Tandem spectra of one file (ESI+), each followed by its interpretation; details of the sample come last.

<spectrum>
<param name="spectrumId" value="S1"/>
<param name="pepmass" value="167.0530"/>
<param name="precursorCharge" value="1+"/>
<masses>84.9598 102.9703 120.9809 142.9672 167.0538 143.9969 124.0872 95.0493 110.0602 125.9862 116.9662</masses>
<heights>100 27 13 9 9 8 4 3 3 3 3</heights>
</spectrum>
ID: Not annotated. Retention time: 683 s.

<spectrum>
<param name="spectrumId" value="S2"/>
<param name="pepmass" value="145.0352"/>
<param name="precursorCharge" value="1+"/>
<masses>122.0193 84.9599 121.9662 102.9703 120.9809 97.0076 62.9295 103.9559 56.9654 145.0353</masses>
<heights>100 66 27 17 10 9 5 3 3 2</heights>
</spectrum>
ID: Unassigned. Retention time: 669 s.

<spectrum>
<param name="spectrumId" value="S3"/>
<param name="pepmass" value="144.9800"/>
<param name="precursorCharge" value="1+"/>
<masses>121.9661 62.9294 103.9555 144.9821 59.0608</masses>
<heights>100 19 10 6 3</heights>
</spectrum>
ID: No confident match or formula. Retention time: 647 s.

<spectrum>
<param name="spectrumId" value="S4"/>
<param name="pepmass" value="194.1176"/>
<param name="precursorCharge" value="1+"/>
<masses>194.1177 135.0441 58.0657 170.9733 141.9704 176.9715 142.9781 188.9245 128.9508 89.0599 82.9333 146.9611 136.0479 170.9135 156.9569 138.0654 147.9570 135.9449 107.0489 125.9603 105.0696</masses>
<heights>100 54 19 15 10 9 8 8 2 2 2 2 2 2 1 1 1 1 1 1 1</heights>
<assignment>"C11H16NO2+ (precursor)" "C8H7O2+ (C3H9N lost)" "C3H8N+ (C8H8O2 lost)" "" "" "" "" "" "" "" "" "" "" "" "" "" "" "" "" "" ""</assignment>
</spectrum>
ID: The ion is C11H16NO2+. Estimated probability 0.99. Retention time: 688 s.
Structure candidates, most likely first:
4-[2-(methylamino)propyl]benzoic acid, CNC(C)Cc1ccc(C(=O)O)cc1 as [M+H]+, p=0.06
3,4-Methylenedioxy-N-methylamphetamine (MDMA), CNC(C)Cc1ccc2c(c1)OCO2 as [M+H]+, p=0.06
(4-carboxyphenyl)methyl-trimethylazanium, C[N+](C)(C)Cc1ccc(C(=O)O)cc1 as [M]+, p=0.05
not listed, p=0.83

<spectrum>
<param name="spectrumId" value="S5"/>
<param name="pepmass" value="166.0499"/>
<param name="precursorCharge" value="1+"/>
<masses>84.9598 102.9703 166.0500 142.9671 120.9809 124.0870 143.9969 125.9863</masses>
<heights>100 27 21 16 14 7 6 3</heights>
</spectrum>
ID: Unassigned. Retention time: 663 s.

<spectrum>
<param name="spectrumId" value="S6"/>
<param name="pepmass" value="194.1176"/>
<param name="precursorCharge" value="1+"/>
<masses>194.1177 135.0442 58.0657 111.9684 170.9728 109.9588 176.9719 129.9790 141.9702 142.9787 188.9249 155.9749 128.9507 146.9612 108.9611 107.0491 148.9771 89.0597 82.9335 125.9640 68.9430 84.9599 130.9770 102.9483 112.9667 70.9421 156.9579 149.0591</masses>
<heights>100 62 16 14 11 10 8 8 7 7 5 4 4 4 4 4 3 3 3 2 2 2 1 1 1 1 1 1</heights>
<assignment>"C11H16NO2+ (precursor)" "C8H7O2+ (C3H9N lost)" "C3H8N+ (C8H8O2 lost)" "" "" "" "" "" "" "" "" "" "" "" "" "C7H7O+ (C4H9NO lost)" "" "" "" "" "" "" "" "" "" "" "" ""</assignment>
</spectrum>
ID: The ion is C11H16NO2+. Estimated probability 0.99. Retention time: 658 s.
Structure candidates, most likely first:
4-[2-(methylamino)propyl]benzoic acid, CNC(C)Cc1ccc(C(=O)O)cc1 as [M+H]+, p=0.06
3,4-Methylenedioxy-N-methylamphetamine (MDMA), CNC(C)Cc1ccc2c(c1)OCO2 as [M+H]+, p=0.06
(4-carboxyphenyl)methyl-trimethylazanium, C[N+](C)(C)Cc1ccc(C(=O)O)cc1 as [M]+, p=0.05
not listed, p=0.83

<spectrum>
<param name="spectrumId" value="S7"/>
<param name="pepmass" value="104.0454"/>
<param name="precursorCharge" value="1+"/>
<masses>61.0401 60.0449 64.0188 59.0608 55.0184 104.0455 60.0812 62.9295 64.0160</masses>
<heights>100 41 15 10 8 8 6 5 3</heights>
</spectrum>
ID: The ion is C2H6N3O2+. Estimated probability 1.00. Retention time: 642 s.

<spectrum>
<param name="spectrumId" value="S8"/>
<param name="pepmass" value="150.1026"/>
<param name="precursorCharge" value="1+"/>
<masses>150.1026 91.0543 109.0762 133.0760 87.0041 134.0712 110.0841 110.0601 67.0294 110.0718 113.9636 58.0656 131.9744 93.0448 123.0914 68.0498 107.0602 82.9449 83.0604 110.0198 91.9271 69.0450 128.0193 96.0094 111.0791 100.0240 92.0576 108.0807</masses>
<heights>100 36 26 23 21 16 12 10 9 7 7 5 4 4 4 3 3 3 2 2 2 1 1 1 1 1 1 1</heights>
<assignment>"C8H12N3+ (precursor)" "C7H7+ (CH5N3 lost)" "C6H9N2+ (C2H3N lost)" "C8H9N2+ (NH3 lost)" "" "C7H8N3+ (CH4 lost)" "" "" "C3H3N2+ (C5H9N lost)" "C5H8N3+ (C3H4 lost)" "" "C3H8N+ (C5H4N2 lost)" "" "C5H5N2+ (C3H7N lost)" "C7H11N2+ (HCN lost)" "C4H6N+ (C4H6N2 lost)" "C6H7N2+ (C2H5N lost)" "" "C4H7N2+ (C4H5N lost)" "" "" "" "" "" "" "" "" ""</assignment>
</spectrum>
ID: The ion is C8H12N3+. Estimated probability 0.97. Retention time: 645 s.

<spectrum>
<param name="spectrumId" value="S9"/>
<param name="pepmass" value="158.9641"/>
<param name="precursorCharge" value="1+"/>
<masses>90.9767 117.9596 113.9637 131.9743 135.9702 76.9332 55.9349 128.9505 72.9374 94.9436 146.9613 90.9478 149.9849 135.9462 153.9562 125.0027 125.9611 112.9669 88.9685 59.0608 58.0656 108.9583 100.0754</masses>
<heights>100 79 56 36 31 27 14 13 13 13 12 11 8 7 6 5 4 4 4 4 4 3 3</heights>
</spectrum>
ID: Not annotated. Retention time: 647 s.

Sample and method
Organism: Homo sapiens
Instrument: Q Exactive
Preparation in this study: DDA LC-MS/MS on Q Exactive; plasma (NIST SRM 1950) alone or spiked with PEG or swab extract.
Run details: treatment: spiked with swab extract; method: DDA, Q Exactive; material: plasma (NIST SRM 1950)
Title: KendrickMassFilter EvaluationDataset PUBLIC
